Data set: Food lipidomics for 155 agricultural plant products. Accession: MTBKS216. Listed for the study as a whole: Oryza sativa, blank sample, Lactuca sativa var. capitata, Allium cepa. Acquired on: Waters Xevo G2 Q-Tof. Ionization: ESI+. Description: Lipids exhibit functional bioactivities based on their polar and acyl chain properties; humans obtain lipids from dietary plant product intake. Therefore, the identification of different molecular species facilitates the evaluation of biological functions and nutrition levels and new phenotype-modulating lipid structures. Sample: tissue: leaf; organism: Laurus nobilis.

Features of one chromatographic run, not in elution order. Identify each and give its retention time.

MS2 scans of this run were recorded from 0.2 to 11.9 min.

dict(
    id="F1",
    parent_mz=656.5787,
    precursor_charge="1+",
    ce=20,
    ms2={467.405: 100, 468.408: 35, 383.311: 33, 439.379: (21, "C27H51O4+"), 155.142: 15, 411.344: (9, "C25H47O4+"), 384.303: 7, 468.355: 6, 439.353: 5, 211.205: 3}
)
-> [M+NH4]+ of TG 36:0, C39H74O6 (rule-based lipid annotation). Retention 6.2 min.

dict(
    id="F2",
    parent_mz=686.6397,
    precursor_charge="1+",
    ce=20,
    ms2={149.096: (100, "C10H13O+"), 669.614: (67, "C45H81O3+ (loss of NH3)"), 165.090: (41, "C10H13O2+"), 431.390: (32, "C29H51O2+"), 670.613: (30, "C44H80NO3+ (loss of CH4)"), 167.106: (21, "C10H15O2+"), 403.319: (18, "C26H43O3+"), 153.093: 14, 671.617: 8, 150.100: 8}
)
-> The ion is C45H84NO3+. Estimated probability 0.99. Retention 8.6 min.

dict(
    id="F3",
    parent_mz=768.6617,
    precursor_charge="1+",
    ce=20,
    ms2={151.075: (100, "C9H11O2+"), 109.101: (16, "C8H13+"), 149.132: 16, 191.108: (13, "C12H15O2+"), 123.117: 12, 152.079: 12, 121.100: 10, 135.118: 9, 137.130: 8, 163.147: 7}
)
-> Ion C53H86NO2+, likely [M+NH4]+ of C53H82O2; structure open. Estimated probability 0.92. Retention 6.2 min.
Structure candidates for C53H82O2 [M+NH4]+, most likely first: plastochromanol 8, CC(C)=CCCC(C)=CCCC(C)=CCCC(C)=CCCC(C)=CCCC(C)=CCCC(C)=CCCC(C)=CCCC1(C)CCc2cc(O)c(C)c(C)c2O1 0.15; plastoquinol-9, CC(C)=CCCC(C)=CCCC(C)=CCCC(C)=CCCC(C)=CCCC(C)=CCCC(C)=CCCC(C)=CCCC(C)=CCc1cc(O)c(C)c(C)c1O 0.12; something else 0.73

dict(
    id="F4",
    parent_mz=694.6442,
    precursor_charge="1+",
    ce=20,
    ms2={397.380: (100, "C29H49+"), 398.380: (44, "C28H48N+"), 161.131: (14, "C12H17+"), 147.117: (13, "C11H15+"), 135.115: 10, 217.197: (7, "C16H25+"), 399.391: 6, 189.163: (6, "C14H21+"), 175.149: (6, "C13H19+"), 123.116: 6}
)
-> The ion is C47H84NO2+. Estimated probability 1.00. Retention 9.4 min.

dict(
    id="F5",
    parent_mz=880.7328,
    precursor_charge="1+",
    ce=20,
    ms2={585.483: 100, 595.469: (69, "C39H63O4+"), 586.492: (54, "C38H66O4+•"), 596.473: 28, 863.715: (26, "C56H95O6+ (loss of NH3)"), 597.486: (24, "C39H65O4+"), 121.101: 16, 583.473: (14, "C38H63O4+"), 878.632: 13, 582.458: 13}
)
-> Lipid: TG 53:7 (C56H94O6, [M+NH4]+). Retention 7.6 min.

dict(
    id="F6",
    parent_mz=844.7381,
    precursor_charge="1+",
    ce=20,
    ms2={549.486: (100, "C35H65O4+"), 571.471: (74, "C37H63O4+"), 573.487: (64, "C37H65O4+"), 599.501: (34, "C39H67O4+"), 545.446: (28, "C34H59NO4+•"), 547.470: (19, "C35H63O4+"), 261.217: 18, 550.489: 18, 844.727: 17, 572.474: 15}
)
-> The ion is C53H98NO6+. Estimated probability 1.00. Retention 7.9 min.

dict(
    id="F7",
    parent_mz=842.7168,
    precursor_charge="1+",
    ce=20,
    ms2={547.470: (100, "C35H63O4+"), 597.482: 71, 545.455: (65, "C35H61O4+"), 842.720: (38, "C53H96NO6+ precursor"), 598.490: 28, 825.673: 24, 548.457: 23, 263.213: 21, 546.448: (14, "C34H60NO4+"), 548.478: (13, "C35H64O4+•")}
)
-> Level 3: TG 50:5 | C53H92O6 | [M+NH4]+. Sum composition; the individual chains are not resolved. Retention 7.6 min.

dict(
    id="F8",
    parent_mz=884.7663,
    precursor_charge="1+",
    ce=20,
    ms2={589.513: 100, 597.486: (80, "C39H65O4+"), 587.498: 64, 588.507: (32, "C38H68O4+•"), 867.746: (31, "C56H99O6+ (loss of NH3)"), 598.473: 28, 599.504: (25, "C39H67O4+"), 884.761: (25, "C56H102NO6+ precursor"), 165.158: 20, 587.520: 19}
)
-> Lipid: TG 53:5 (C56H98O6, [M+NH4]+). Retention 8.1 min.

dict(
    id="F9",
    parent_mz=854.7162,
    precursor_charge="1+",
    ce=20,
    ms2={597.484: (100, "C39H65O4+"), 598.487: (52, "C38H64NO4+"), 559.468: (41, "C36H63O4+"), 557.445: (23, "C35H59NO4+•"), 337.274: (19, "C21H37O3+"), 560.479: (14, "C36H64O4+•"), 854.728: (13, "C54H96NO6+ precursor"), 261.221: (12, "C18H29O+"), 837.702: (11, "C54H93O6+ (loss of NH3)"), 558.454: (10, "C35H60NO4+")}
)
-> The ion is C54H96NO6+. Class: Glycerolipids. Estimated probability 0.99. Retention 7.5 min.
